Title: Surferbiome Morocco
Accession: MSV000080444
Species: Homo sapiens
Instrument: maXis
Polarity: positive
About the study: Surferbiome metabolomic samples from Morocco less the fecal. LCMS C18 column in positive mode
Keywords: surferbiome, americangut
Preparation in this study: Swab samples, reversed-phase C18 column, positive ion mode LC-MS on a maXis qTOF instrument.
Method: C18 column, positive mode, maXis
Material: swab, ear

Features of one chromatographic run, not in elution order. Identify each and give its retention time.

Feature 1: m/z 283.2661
283.2649/435 (precursor); 266.2567/241; 265.2550/1000 (C18H33O+); 248.2480/194; 247.2450/1000 (C18H31+); 209.1927/173 (C14H25O+); 185.1563/219 (C11H21O2+); 171.1391/175 (C10H19O2+); 167.1465/292; 157.1246/304 (C9H17O2+); 153.1312/212; 149.1342/171 (C11H17+); 139.1118/225 (C9H15O+); 135.1187/299 (C10H15+); 129.0951/174; 125.0969/309 (C8H13O+); 115.0772/195 (C6H11O2+); 111.0833/233; 109.1017/185 (C8H13+); 99.1184/188 (C7H15+); 97.1041/185; 85.1028/288 (C6H13+)
Identity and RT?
The ion is C18H35O2+. Elutes at 7.8 min.

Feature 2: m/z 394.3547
394.3552/67 (precursor); 379.3336/69; 378.3324/279; 377.3282/1000 (C21H45O5+); 296.1845/53; 210.1113/63; 196.1250/45; 195.1263/500; 177.1149/62; 133.0885/128; 127.1487/69 (C9H19+); 113.1345/43 (C8H17+); 99.1205/92; 97.1056/73; 90.0667/44; 89.0617/41; 85.1047/61
Which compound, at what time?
Ion C21H48NO5+, likely [M+NH4]+ of C21H44O5; structure open. Likely class: Organooxygen compounds. Elutes at 6.8 min.
Chance of each structure for C21H44O5 [M+NH4]+: 2-[2-[2-(2-tridecoxyethoxy)ethoxy]ethoxy]ethanol, CCCCCCCCCCCCCOCCOCCOCCOCCO, p=24%; 2-[2-[2-[2-(11-methyldodecoxy)ethoxy]ethoxy]ethoxy]ethanol, CC(C)CCCCCCCCCCOCCOCCOCCOCCO, p=10%; CCCCCCCCCC(C)CCOCCOCCOCCOCCO (in silico), p=3%; none of these, p=63%

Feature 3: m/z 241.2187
241.2167/592 (precursor); 224.2110/247; 223.2083/947 (C15H27O+); 205.1981/1000 (C15H25+); 167.1439/275 (C11H19O+); 163.1495/209 (C12H19+); 157.1255/250; 153.1306/332; 149.1357/146; 143.1081/247 (C8H15O2+); 139.1121/218 (C9H15O+); 135.1179/258; 125.0980/324 (C8H13O+); 111.1190/226 (C8H15+); 107.0912/279; 101.0626/207; 98.0678/139; 97.1038/319; 97.0678/159; 95.0868/262 (C7H11+); 83.0871/214 (C6H11+); 81.0700/139 (C6H9+)
Which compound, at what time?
Ion C15H29O2+, likely [M+H]+ of C15H28O2; structure open. Elutes at 6.9 min.

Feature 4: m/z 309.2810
309.2795/1000 (precursor); 291.2688/842 (C20H35O+); 273.2623/311 (C20H33+); 263.2368/356 (C18H31O+); 245.2299/472 (C18H29+); 179.1821/297 (C13H23+); 177.1624/264; 176.1565/274; 175.1502/432; 165.1678/380; 161.1345/736 (C12H17+); 149.1339/281 (C11H17+); 147.1223/248; 125.1373/375; 123.1166/267 (C9H15+); 123.0835/304; 119.0895/250; 111.1167/389 (C8H15+); 97.1033/446 (C7H13+); 91.0555/292 (C7H7+); 83.0870/439 (C6H11+); 81.0711/292 (C6H9+)
What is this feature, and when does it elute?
The ion is C20H37O2+. Elutes at 8.0 min.

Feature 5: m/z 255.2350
255.2337/543 (precursor); 238.2268/190; 237.2241/970 (C16H29O+); 220.2165/155; 219.2126/1000 (C16H27+); 185.1579/164; 177.1665/148 (C13H21+); 171.1397/175 (C10H19O2+); 167.1460/162 (C11H19O+); 163.1509/161; 157.1245/193 (C9H17O2+); 153.1290/176 (C10H17O+); 149.1349/247; 143.1108/177; 139.1150/217; 135.1199/223; 123.1182/168 (C9H15+); 121.1039/209 (C9H13+); 111.0822/193 (C7H11O+); 97.1035/205 (C7H13+); 95.0869/152 (C7H11+); 83.0875/161 (C6H11+)
What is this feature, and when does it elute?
The ion is C16H31O2+. Elutes at 7.2 min.

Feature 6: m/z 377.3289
377.3283/1000 (precursor); 363.3167/42 (C20H43O5+); 333.3005/32 (C19H41O4+); 227.2401/36 (C15H31O+); 196.1284/85; 195.1259/735 (C8H19O5+); 183.2152/40; 181.1201/37; 178.1212/41; 177.1155/150 (C8H17O4+); 151.1001/75; 134.0923/42; 133.0886/349; 127.1520/80; 114.1420/33; 113.1356/142; 111.1205/31; 107.0718/45 (C4H11O3+); 99.1196/137; 97.1035/72 (C7H13+); 89.0621/401; 85.1034/133 (C6H13+)
What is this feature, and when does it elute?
Ion C21H45O5+, likely [M+H]+ of C21H44O5; structure open. Likely class: Organooxygen compounds. Elutes at 6.7 min.
Chance of each structure for C21H44O5 [M+H]+: 2-[2-[2-(2-tridecoxyethoxy)ethoxy]ethoxy]ethanol, CCCCCCCCCCCCCOCCOCCOCCOCCO, p=43%; 2-[2-[2-[2-(11-methyldodecoxy)ethoxy]ethoxy]ethoxy]ethanol, CC(C)CCCCCCCCCCOCCOCCOCCOCCO, p=5%; none of these, p=52%

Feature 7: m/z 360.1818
350.2878/56; 323.1803/57; 317.2897/58; 283.2712/49; 279.0482/45; 257.2440/43; 164.9748/58; 164.0821/117; 163.0771/1000 (C10H11O2+); 150.0625/41; 143.1102/47; 137.0989/45 (C9H13O+); 118.8770/49; 106.0389/144; 105.0703/70 (C8H9+); 105.0340/292 (C7H5O+); 103.0507/49; 99.0465/56 (C5H7O2+); 97.1035/42 (C7H13+); 88.0837/55; 75.0462/45 (C3H7O2+)
Which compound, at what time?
The ion is C20H26NO5+. Likely class: Benzene and substituted derivatives. Elutes at 8.3 min.
